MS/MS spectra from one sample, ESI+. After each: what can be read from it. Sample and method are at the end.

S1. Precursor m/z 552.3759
Top [over 60%] at m/z 229.1549 [C11H21N2O3+] / 552.3751 [C28H50N5O6+ precursor].
High [25 to 60%] at m/z 70.0653 [C4H8N+] / 183.1489 [C10H19N2O+] / 211.1446 [C11H19N2O2+].
Mid [5 to 25%] at m/z 86.0963 [C5H12N+] / 197.0918 [C9H13N2O3+] / 230.1578 / 324.2275 [C17H30N3O3+] / 411.2239 [C19H31N4O6+].
Low [up to 5%] at m/z 98.0597 [C5H8NO+] / 230.1128 [C9H16N3O4+].
Call: Ion C28H50N5O6+, likely [M+H]+ of C28H49N5O6; structure open. Eluted at 381 s.
Candidates for C28H49N5O6 [M+H]+, with the chance of each: 0.20 CC(C)CC(N)C(=O)N1CCCC1C(=O)NC(CC(C)C)C(=O)N1CCCC1C(=O)NC(CC(C)C)C(=O)O; 0.10 CCC(C)C(N)C(=O)N1CCCC1C(=O)NC(C(=O)N1CCCC1C(=O)NC(C(=O)O)C(C)CC)C(C)CC (in silico); 0.70 other

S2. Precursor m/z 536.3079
Top [over 60%] at m/z 229.1545 [C11H21N2O3+] / 326.2068 [C16H28N3O4+].
High [25 to 60%] at m/z 70.0649 [C4H8N+].
Mid [5 to 25%] at m/z 230.1574 / 327.2092.
Low [up to 5%] at m/z 183.1129 [C9H15N2O2+].
Call: Ion C26H42N5O7+, likely [M+H]+ of C26H41N5O7; structure open. Likely class: Polypeptides. Eluted at 387 s.
Candidates for C26H41N5O7 [M+H]+, with the chance of each: 0.08 CC(C)CC(NC(=O)C1CCCN1C(=O)C1CCCN1C(=O)C(NC(=O)C1CCC(=O)N1)C(C)C)C(=O)O (in silico); 0.05 CCC(C)C(NC(=O)C1CCCN1C(=O)C1CCCN1C(=O)C(NC(=O)C1CCC(=O)N1)C(C)C)C(=O)O (in silico); 0.87 other

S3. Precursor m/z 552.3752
Top [over 60%] at m/z 229.1549 [C11H21N2O3+] / 552.3755 [C28H50N5O6+ precursor].
High [25 to 60%] at m/z 70.0650 [C4H8N+] / 183.1495 [C10H19N2O+] / 211.1444 [C11H19N2O2+].
Mid [5 to 25%] at m/z 86.0963 [C5H12N+] / 184.1527 / 230.1572 / 324.2293 / 411.2233 [C19H31N4O6+].
Low [up to 5%] at m/z 71.0685 / 98.0601 [C5H8NO+] / 126.0556 [C6H8NO2+] / 197.0919 [C9H13N2O3+] / 212.1464 / 215.1387 / 306.2202 / 342.2382 [C17H32N3O4+].
Call: Ion C28H50N5O6+, likely [M+H]+ of C28H49N5O6; structure open. Eluted at 393 s.
Candidates for C28H49N5O6 [M+H]+, with the chance of each: 0.23 CC(C)CC(N)C(=O)N1CCCC1C(=O)NC(CC(C)C)C(=O)N1CCCC1C(=O)NC(CC(C)C)C(=O)O; 0.08 CCC(C)C(N)C(=O)N1CCCC1C(=O)NC(C(=O)N1CCCC1C(=O)NC(C(=O)O)C(C)CC)C(C)CC (in silico); 0.69 other

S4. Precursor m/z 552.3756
Top [over 60%] at m/z 229.1548 [C11H21N2O3+] / 552.3752 [C28H50N5O6+ precursor].
High [25 to 60%] at m/z 70.0649 [C4H8N+] / 86.0965 [C5H12N+] / 183.1492 [C10H19N2O+] / 211.1439 [C11H19N2O2+].
Mid [5 to 25%] at m/z 184.1530 / 230.1579 / 324.2284 [C17H30N3O3+] / 411.2249 [C19H31N4O6+].
Low [up to 5%] at m/z 98.0604 [C5H8NO+] / 126.0540 / 197.0912 [C9H13N2O3+] / 212.1473 / 306.2151 / 342.2404.
Call: Ion C28H50N5O6+, likely [M+H]+ of C28H49N5O6; structure open. Likely class: Carboxylic acids and derivatives. Eluted at 396 s.
Candidates for C28H49N5O6 [M+H]+, with the chance of each: 0.23 CC(C)CC(N)C(=O)N1CCCC1C(=O)NC(CC(C)C)C(=O)N1CCCC1C(=O)NC(CC(C)C)C(=O)O; 0.08 CCC(C)C(N)C(=O)N1CCCC1C(=O)NC(C(=O)N1CCCC1C(=O)NC(C(=O)O)C(C)CC)C(C)CC (in silico); 0.69 other

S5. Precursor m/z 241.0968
Top [over 60%] at m/z 241.0969 [C14H13N2O2+ precursor].
High [25 to 60%] at m/z 167.0603 [C11H7N2+ (loss of C3H6O2)] / 185.0711 [C11H9N2O+ (loss of C3H4O)] / 211.0865 [C13H11N2O+ (loss of CH2O)] / 223.0869 [C14H11N2O+ (loss of H2O)].
Mid [5 to 25%] at m/z 140.0493 [C10H6N+] / 168.0630 / 169.0757 [C11H9N2+ (loss of C3H4O2)] / 193.0764 [C13H9N2+ (loss of CH4O2)] / 206.0850 / 212.0903.
Low [up to 5%] at m/z 224.0887.
Call: Ion C14H13N2O2+, likely [M+H]+ of C14H12N2O2; structure open. Eluted at 401 s.
Candidates for C14H12N2O2 [M+H]+, with the chance of each: 0.19 3-hydroxy-1-(9H-pyrido[3,4-b]indol-1-yl)propan-1-one, O=C(CCO)c1nccc2c1[nH]c1ccccc12 (in silico); 0.81 other

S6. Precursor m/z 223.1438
Top [over 60%] at m/z 223.1438 [C12H19N2O2+ precursor].
High [25 to 60%] at m/z 181.0763 / 181.0966 [C9H13N2O2+ (loss of C3H6)] / 208.0867.
Mid [5 to 25%] at m/z 116.0492 [C8H6N+] / 121.0757 [C7H9N2+] / 122.0836 [C7H10N2+•] / 134.0827 / 135.0921 [C8H11N2+ (loss of C4H8O2)] / 143.0600 [C9H7N2+ (loss of C3H12O2)] / 163.0862 [C9H11N2O+ (loss of C3H8O)] / 177.1383 [C11H17N2+ (loss of CH2O2)] / 179.0596 / 198.1035 / 205.1334 [C12H17N2O+ (loss of H2O)] / 207.0559.
Call: Composition C12H19N2O2+; not identified further. Eluted at 403 s.

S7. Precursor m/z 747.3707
Top [over 60%] at m/z 233.1285 [C13H17N2O2+].
High [25 to 60%] at m/z 70.0651 [C4H8N+] / 261.1234 [C14H17N2O3+] / 376.1866 [C19H26N3O5+] / 632.3068 [C34H42N5O7+].
Mid [5 to 25%] at m/z 86.0963 [C5H12N+] / 116.0705 [C5H10NO2+] / 136.0762 [C8H10NO+] / 234.1318 / 279.1336 / 377.1885 / 604.3116 [C33H42N5O6+] / 633.3106 / 747.3717 [C39H51N6O9+ precursor].
Low [up to 5%] at m/z 262.1284.
Call: Ion C39H51N6O9+, likely [M+H]+ of C39H50N6O9; structure open. Eluted at 406 s.
Candidates for C39H50N6O9 [M+H]+, with the chance of each: 0.16 CC(C)CC(NC(=O)C(Cc1ccccc1)NC(=O)C1CCC(=O)N1)C(=O)N1CCCC1C(=O)NC(Cc1ccc(O)cc1)C(=O)N1CCCC1C(=O)O (in silico); 0.84 other

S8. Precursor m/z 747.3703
Top [over 60%] at m/z 233.1285 [C13H17N2O2+].
High [25 to 60%] at m/z 70.0651 [C4H8N+] / 376.1866 [C19H26N3O5+].
Mid [5 to 25%] at m/z 86.0964 [C5H12N+] / 116.0706 [C5H10NO2+] / 136.0755 [C8H10NO+] / 234.1315 / 261.1235 [C14H17N2O3+] / 279.1345 / 377.1896 / 632.3054 [C34H42N5O7+] / 633.3094 / 747.3690 [C39H51N6O9+ precursor].
Low [up to 5%] at m/z 71.0678 / 231.1122 / 262.1259 / 372.1931 / 604.3126.
Call: Ion C39H51N6O9+, likely [M+H]+ of C39H50N6O9; structure open. Likely class: Polypeptides. Eluted at 407 s.
Candidates for C39H50N6O9 [M+H]+, with the chance of each: 0.16 CC(C)CC(NC(=O)C(Cc1ccccc1)NC(=O)C1CCC(=O)N1)C(=O)N1CCCC1C(=O)NC(Cc1ccc(O)cc1)C(=O)N1CCCC1C(=O)O (in silico); 0.84 other

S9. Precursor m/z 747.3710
Top [over 60%] at m/z 233.1283 [C13H17N2O2+].
High [25 to 60%] at m/z 70.0651 [C4H8N+] / 86.0965 [C5H12N+] / 261.1234 [C14H17N2O3+] / 376.1869 [C19H26N3O5+].
Mid [5 to 25%] at m/z 116.0706 [C5H10NO2+] / 136.0754 [C8H10NO+] / 234.1326 / 279.1330 [C14H19N2O4+] / 377.1899 / 632.3066 [C34H42N5O7+] / 633.3112 / 747.3705 [C39H51N6O9+ precursor].
Low [up to 5%] at m/z 231.1132 / 262.1266 / 372.1914 / 469.2446 / 604.3102.
Call: Ion C39H51N6O9+, likely [M+H]+ of C39H50N6O9; structure open. Likely class: Polypeptides. Eluted at 420 s.
Candidates for C39H50N6O9 [M+H]+, with the chance of each: 0.16 CC(C)CC(NC(=O)C(Cc1ccccc1)NC(=O)C1CCC(=O)N1)C(=O)N1CCCC1C(=O)NC(Cc1ccc(O)cc1)C(=O)N1CCCC1C(=O)O (in silico); 0.84 other

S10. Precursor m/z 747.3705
Top [over 60%] at m/z 233.1282 [C13H17N2O2+].
High [25 to 60%] at m/z 70.0650 [C4H8N+] / 261.1231 [C14H17N2O3+] / 376.1865 [C19H26N3O5+].
Mid [5 to 25%] at m/z 86.0963 [C5H12N+] / 116.0704 [C5H10NO2+] / 136.0753 [C8H10NO+] / 234.1316 / 279.1337 / 377.1902 / 632.3070 [C34H42N5O7+] / 633.3108 / 747.3698 [C39H51N6O9+ precursor].
Low [up to 5%] at m/z 231.1126 / 262.1267 / 372.1919 / 469.2447 / 604.3130.
Call: Ion C39H51N6O9+, likely [M+H]+ of C39H50N6O9; structure open. Likely class: Polypeptides. Eluted at 421 s.
Candidates for C39H50N6O9 [M+H]+, with the chance of each: 0.16 CC(C)CC(NC(=O)C(Cc1ccccc1)NC(=O)C1CCC(=O)N1)C(=O)N1CCCC1C(=O)NC(Cc1ccc(O)cc1)C(=O)N1CCCC1C(=O)O (in silico); 0.84 other

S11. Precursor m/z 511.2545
Top [over 60%] at m/z 227.1176 [C14H15N2O+] / 255.1124 [C15H15N2O2+].
High [25 to 60%] at m/z 283.1074 [C16H15N2O3+].
Mid [5 to 25%] at m/z 70.0649 [C4H8N+] / 130.0648 [C9H8N+] / 228.1210 / 229.1549 [C11H21N2O3+] / 256.1161 / 284.1116 / 380.1594 [C21H22N3O4+].
Low [up to 5%] at m/z 131.0679 / 230.1585 / 381.1631 / 393.1621 / 511.2555 [C27H35N4O6+ precursor].
Call: Ion C27H35N4O6+, likely [M+H]+ of C27H34N4O6; structure open. Eluted at 421 s.

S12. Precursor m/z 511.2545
Top [over 60%] at m/z 227.1176 [C14H15N2O+] / 255.1126 [C15H15N2O2+].
High [25 to 60%] at m/z 283.1076 [C16H15N2O3+].
Mid [5 to 25%] at m/z 70.0649 [C4H8N+] / 130.0649 [C9H8N+] / 228.1212 / 229.1544 [C11H21N2O3+] / 256.1165 / 284.1112 / 380.1602 [C21H22N3O4+].
Low [up to 5%] at m/z 131.0695 / 158.0594 / 211.1429 / 229.1240 / 230.1571 / 381.1639 / 511.2560 [C27H35N4O6+ precursor].
Call: Ion C27H35N4O6+, likely [M+H]+ of C27H34N4O6; structure open. Eluted at 423 s.

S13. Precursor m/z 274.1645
Top [over 60%] at m/z 130.0498 [C5H8NO3+] / 148.0605 [C5H10NO4+].
High [25 to 60%] at m/z 112.0391 [C5H6NO2+] / 274.1648 [C13H24NO5+ precursor].
Mid [5 to 25%] at m/z 102.0549 [C4H8NO2+] / 109.1008 [C8H13+] / 115.0386 [C5H7O3+] / 127.1115 [C8H15O+] / 131.0526 / 144.0443 [C9H6NO+] / 150.0761 [C5H12NO4+] / 213.0478.
Low [up to 5%] at m/z 136.0745.
Call: Ion C13H24NO5+, likely [M+H]+ of C13H23NO5; structure open. Eluted at 423 s.
Candidates for C13H23NO5 [M+H]+, with the chance of each: 0.33 Glu-C8:0, CCCCCCCC(=O)NC(CCC(=O)O)C(=O)O; 0.67 other

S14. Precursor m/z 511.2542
Top [over 60%] at m/z 227.1178 [C14H15N2O+] / 255.1127 [C15H15N2O2+].
High [25 to 60%] at m/z 283.1080 [C16H15N2O3+].
Mid [5 to 25%] at m/z 70.0650 [C4H8N+] / 130.0649 [C9H8N+] / 228.1214 / 229.1545 [C11H21N2O3+] / 256.1160 / 284.1110 / 380.1604 [C21H22N3O4+].
Low [up to 5%] at m/z 131.0681 / 158.0610 / 230.1575 / 381.1639 / 511.2550 [C27H35N4O6+ precursor].
Call: Ion C27H35N4O6+, likely [M+H]+ of C27H34N4O6; structure open. Eluted at 436 s.

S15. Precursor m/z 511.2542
Top [over 60%] at m/z 227.1179 [C14H15N2O+] / 255.1124 [C15H15N2O2+].
High [25 to 60%] at m/z 283.1076 [C16H15N2O3+].
Mid [5 to 25%] at m/z 70.0648 [C4H8N+] / 130.0651 [C9H8N+] / 228.1208 / 229.1543 [C11H21N2O3+] / 256.1155 / 284.1116 / 380.1591 [C21H22N3O4+].
Low [up to 5%] at m/z 131.0688 / 158.0589 / 230.1594 / 381.1616.
Call: Ion C27H35N4O6+, likely [M+H]+ of C27H34N4O6; structure open. Eluted at 438 s.

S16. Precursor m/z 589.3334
Top [over 60%] at m/z 326.2078 [C16H28N3O4+].
High [25 to 60%] at m/z 219.1121 [C12H15N2O2+] / 229.1543 [C11H21N2O3+] / 236.1395 [C12H18N3O2+].
Mid [5 to 25%] at m/z 70.0653 [C4H8N+] / 151.0500 [C7H7N2O2+] / 163.0498 [C8H7N2O2+] / 237.1245 [C12H17N2O3+] / 264.1342 [C13H18N3O3+] / 327.2108.
Low [up to 5%] at m/z 184.0760.
Call: Ion C29H45N6O7+, likely [M+H]+ of C29H44N6O7; structure open. Eluted at 439 s.

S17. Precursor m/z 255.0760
Top [over 60%] at m/z 181.0758 [C12H9N2+ (loss of C2H2O3)] / 209.0707 [C13H9N2O+ (loss of CH2O2)].
High [25 to 60%] at m/z 227.0814 [C13H11N2O2+ (loss of CO)] / 237.0653 [C14H9N2O2+ (loss of H2O)] / 255.0761 [C14H11N2O3+ precursor].
Mid [5 to 25%] at m/z 154.0647 [C11H8N+] / 182.0602 [C12H8NO+ (loss of C2H3NO2)] / 182.0790 / 210.0735 / 228.0846 / 238.0686.
Low [up to 5%] at m/z 144.0449 / 155.0666 / 173.0831 / 253.1395.
Call: Ion C14H11N2O3+, likely [M+H]+ of C14H10N2O3; structure open. Eluted at 443 s.
Candidates for C14H10N2O3 [M+H]+, with the chance of each: 0.15 9H-Pyrido(3,4-b)indole-3-carboxylic acid, 1-acetyl-, CC(=O)c1nc(C(=O)O)cc2c1[nH]c1ccccc12; 0.10 O=C(O)c1cc2c([nH]c3ccccc32)c(C=CO)n1 (in silico); 0.75 other

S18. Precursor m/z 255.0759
Top [over 60%] at m/z 181.0754 [C12H9N2+ (loss of C2H2O3)] / 209.0706 [C13H9N2O+ (loss of CH2O2)].
High [25 to 60%] at m/z 227.0814 [C13H11N2O2+ (loss of CO)] / 237.0656 [C14H9N2O2+ (loss of H2O)] / 255.0761 [C14H11N2O3+ precursor].
Mid [5 to 25%] at m/z 154.0651 [C11H8N+] / 182.0612 / 182.0785 / 210.0742 / 228.0843 / 238.0682.
Low [up to 5%] at m/z 144.0443 / 155.0661 / 173.0836 / 211.0771 / 253.1411.
Call: Ion C14H11N2O3+, likely [M+H]+ of C14H10N2O3; structure open. Eluted at 445 s.
Candidates for C14H10N2O3 [M+H]+, with the chance of each: 0.15 9H-Pyrido(3,4-b)indole-3-carboxylic acid, 1-acetyl-, CC(=O)c1nc(C(=O)O)cc2c1[nH]c1ccccc12; 0.10 O=C(O)c1cc2c([nH]c3ccccc32)c(C=CO)n1 (in silico); 0.75 other

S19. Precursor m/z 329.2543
Top [over 60%] at m/z 329.2552 [C16H33N4O3+ precursor].
Mid [5 to 25%] at m/z 70.0653 [C4H8N+] / 112.0874 [C5H10N3+] / 116.0702 [C5H10NO2+] / 130.0970 [C5H12N3O+] / 144.0439 [C9H6NO+] / 158.0917 [C6H12N3O2+] / 175.1184 [C6H15N4O2+] / 270.2069 [C15H28NO3+ (loss of CH5N3)].
Low [up to 5%] at m/z 85.1006 [C6H13+] / 86.0963 [C5H12N+].
Call: Ion C16H33N4O3+, likely [M+H]+ of C16H32N4O3; structure open. Likely class: Carboxylic acids and derivatives. Eluted at 452 s.

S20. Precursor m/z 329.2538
Top [over 60%] at m/z 329.2547 [C16H33N4O3+ precursor].
Mid [5 to 25%] at m/z 70.0654 [C4H8N+] / 112.0870 [C5H10N3+] / 115.0863 [C5H11N2O+] / 116.0705 [C5H10NO2+] / 130.0969 [C5H12N3O+] / 158.0919 [C6H12N3O2+] / 175.1183 [C6H15N4O2+] / 270.2077 [C15H28NO3+ (loss of CH5N3)].
Low [up to 5%] at m/z 95.0851 [C7H11+] / 114.1023 [C5H12N3+] / 155.1435 [C10H19O+] / 315.0507.
Call: [M+H]+ of C16H32N4O3. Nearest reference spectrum C10:0 N-Acyl Arginine, CCCCCCCCCC(=O)NC(CCCN=C(N)N)C(=O)O; the fit is partial, so an isomer is as likely. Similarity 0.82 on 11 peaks. Eluted at 454 s.

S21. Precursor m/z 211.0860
Top [over 60%] at m/z 211.0862 [C13H11N2O+ precursor].
High [25 to 60%] at m/z 169.0758 [C11H9N2+ (loss of C2H2O)] / 193.0759 [C13H9N2+ (loss of H2O)].
Mid [5 to 25%] at m/z 167.0604 [C11H7N2+ (loss of C2H4O)] / 170.0790 / 194.0787.
Low [up to 5%] at m/z 70.0652 / 86.0961 / 98.0604 / 115.0541 / 140.0498 / 142.0652 / 154.0729 / 166.0653 [C12H8N+ (loss of CH3NO)] / 168.0668 / 183.0559 / 185.0707 [C11H9N2O+ (loss of C2H2)] / 192.0678.
Call: Level 2: 1-acetyl beta carboline | C13H10N2O | [M+H]+ | [nH]1c2ccccc2c2ccnc(C(C)=O)c12 Stereochemistry is not determined. Belongs to Alkaloids and derivatives > Harmala alkaloids. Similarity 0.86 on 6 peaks. Eluted at 458 s.

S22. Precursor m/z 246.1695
Top [over 60%] at m/z 100.0756 [C5H10NO+].
High [25 to 60%] at m/z 102.0549 [C4H8NO2+] / 120.0654 [C4H10NO3+].
Mid [5 to 25%] at m/z 87.0443 [C4H7O2+] / 101.0790 / 118.0863 [C5H12NO2+] / 127.1114 [C8H15O+] / 226.1791 / 246.1694 [C12H24NO4+ precursor].
Low [up to 5%] at m/z 84.0444 [C4H6NO+] / 101.0605 / 103.0571 / 109.1010 / 121.0687 / 128.1149 / 154.0742 / 227.1838 / 244.1910.
Call: Composition C12H24NO4+; not identified further. Eluted at 458 s.

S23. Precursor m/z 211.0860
Top [over 60%] at m/z 211.0863 [C13H11N2O+ precursor].
High [25 to 60%] at m/z 169.0758 [C11H9N2+ (loss of C2H2O)] / 193.0758 [C13H9N2+ (loss of H2O)].
Mid [5 to 25%] at m/z 167.0601 [C11H7N2+ (loss of C2H4O)] / 170.0790 / 194.0787.
Low [up to 5%] at m/z 70.0649 / 86.0961 / 98.0597 / 115.0539 / 140.0492 / 142.0650 / 154.0730 / 166.0651 [C12H8N+ (loss of CH3NO)] / 168.0667 / 183.0551 / 185.0706 [C11H9N2O+ (loss of C2H2)] / 192.0679.
Call: 1-acetyl beta carboline, C13H10N2O, [M+H]+, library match (level 2). SMILES CC(=O)c1nccc2c1[nH]c1ccccc12. Compound class: Alkaloids and derivatives / Harmala alkaloids. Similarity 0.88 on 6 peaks. Eluted at 459 s.

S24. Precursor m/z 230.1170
Top [over 60%] at m/z 212.1065 [C14H14NO+ (loss of H2O)] / 230.1169 [C14H16NO2+ precursor].
High [25 to 60%] at m/z 184.0748 [C12H10NO+ (loss of C2H6O)] / 184.1114 [C13H14N+ (loss of CH2O2)].
Mid [5 to 25%] at m/z 129.0695 [C10H9+] / 141.0692 [C11H9+ (loss of C3H7NO2)] / 144.0437 / 156.0804 [C11H10N+ (loss of C3H6O2)] / 170.0966 [C12H12N+ (loss of C2H4O2)] / 185.1147 / 213.1097.
Low [up to 5%] at m/z 86.0054 / 130.0708 / 157.0837 / 168.0797 [C12H10N+ (loss of C2H6O2)] / 169.0866 / 185.0787 / 194.0950.
Call: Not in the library, but it fragments like 2-hydroxy-1-phenyl-5,6,7,8-tetrahydropyrrolizin-3-one (O=C1C(=O)N2CCCC2C1c1ccccc1) offset by +14.0157 = +CH2. That gives C14H15NO2 ([M+H]+). Probably one more CH2 (methylated form or homolog); the site is not known. The formula is firmer than the structure. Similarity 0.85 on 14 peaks. Eluted at 475 s.

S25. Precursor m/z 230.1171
Top [over 60%] at m/z 212.1067 [C14H14NO+ (loss of H2O)] / 230.1171 [C14H16NO2+ precursor].
High [25 to 60%] at m/z 156.0803 [C11H10N+ (loss of C3H6O2)] / 184.0755 [C12H10NO+ (loss of C2H6O)] / 184.1114 [C13H14N+ (loss of CH2O2)].
Mid [5 to 25%] at m/z 129.0696 [C10H9+] / 141.0698 [C11H9+ (loss of C3H7NO2)] / 144.0441 / 170.0952 / 185.1156 / 213.1096.
Low [up to 5%] at m/z 86.0058 / 116.0498 [C8H6N+] / 130.0705 / 157.0840 / 168.0802 [C12H10N+ (loss of C2H6O2)] / 170.0606 [C11H8NO+ (loss of C3H8O)] / 185.0795.
Call: Level 3: related to the [M+H]+ ion of 2-hydroxy-1-phenyl-5,6,7,8-tetrahydropyrrolizin-3-one, O=C1C(=O)N2CCCC2C1c1ccccc1, with +CH2 (+14.0157 Da). That gives C14H15NO2 ([M+H]+). Suggests one more CH2 (methylated form or homolog). Treat the relationship as a lead only. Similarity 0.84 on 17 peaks. Eluted at 476 s.

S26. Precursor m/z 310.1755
Top [over 60%] at m/z 310.1760 [C15H24N3O4+ precursor].
High [25 to 60%] at m/z 165.1023 [C9H13N2O+] / 193.0967 [C10H13N2O2+].
Mid [5 to 25%] at m/z 136.0752 [C8H10NO+] / 137.1073 [C8H13N2+] / 165.0590 / 182.0812 [C9H12NO3+] / 192.0769 [C9H10N3O2+] / 264.1701 [C14H22N3O2+ (loss of CH2O2)].
Low [up to 5%] at m/z 109.0398 [C5H5N2O+] / 123.0425 [C5H5N3O+•].
Call: Ion C15H24N3O4+, likely [M+H]+ of C15H23N3O4; structure open. Likely class: Carboxylic acids and derivatives. Eluted at 482 s.

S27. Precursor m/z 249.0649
Top [over 60%] at m/z 249.0657 [C15H9N2O2+ precursor].
High [25 to 60%] at m/z 130.0284.
Mid [5 to 25%] at m/z 221.0714 [C14H9N2O+ (loss of CO)].
Low [up to 5%] at m/z 130.0644 / 146.0234.
Call: [M+H]+ of C15H8N2O2: Tryptanthrin, O=C1c2ccccc2-n2c1nc1ccccc1c2=O. Likely class: Diazanaphthalenes. Eluted at 482 s.
Candidates for C15H8N2O2 [M+H]+, with the chance of each: 0.95 Tryptanthrin, O=C1c2ccccc2-n2c1nc1ccccc1c2=O; 0.05 other

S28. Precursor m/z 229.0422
Top [over 60%] at m/z 144.0440 [C9H6NO+ (loss of C3H3NS)].
Mid [5 to 25%] at m/z 86.0056 [C3H4NS+] / 116.0492 [C8H6N+] / 145.0476 / 184.0756 / 184.1114 / 212.1064 / 229.0425 [C12H9N2OS+ precursor].
Low [up to 5%] at m/z 86.0961 / 89.0378 / 111.9853 / 127.1113 / 129.0690 / 141.0697 / 156.0805 / 195.1375 / 212.2003 / 213.1104.
Call: Ion C12H9N2OS+, likely [M+H]+ of C12H8N2OS; structure open. Likely class: Indoles and derivatives. Eluted at 486 s.
Candidates for C12H8N2OS [M+H]+, with the chance of each: 0.30 Indothiazinone, O=C(c1nccs1)c1c[nH]c2ccccc12; 0.06 O=C(c1cncs1)c1c[nH]c2ccccc12 (in silico); 0.64 other

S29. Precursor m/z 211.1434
Top [over 60%] at m/z 211.1438 [C11H19N2O2+ precursor].
Mid [5 to 25%] at m/z 70.0650 [C4H8N+] / 86.0964 [C5H12N+] / 98.0601 [C5H8NO+] / 114.0919 [C6H12NO+ (loss of C5H7NO)] / 127.1115 / 138.1287 / 154.0733 [C7H10N2O2+•] / 169.0755 / 171.1368 / 183.1487 [C10H19N2O+ (loss of CO)] / 193.0755.
Low [up to 5%] at m/z 144.1371 / 167.1427 / 194.0790.
Call: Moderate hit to Cyclo(proline-leucine), CC(C)CC1NC(=O)C2CCCN2C1=O; C11H18N2O2 as [M+H]+. The formula is firmer than the structure. Compound class: Organic acids and derivatives > Carboxylic acids and derivatives. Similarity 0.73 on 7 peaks. Eluted at 487 s.

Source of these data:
Organism or sample type: Burkholderia
Instrument: impact
Extract: ethyl acetate
Time: 48 h
Strain: Burkholderia cenocepacia K56-2
Medium: LB
Dataset: Burkholderia trimethoprim LB
MassIVE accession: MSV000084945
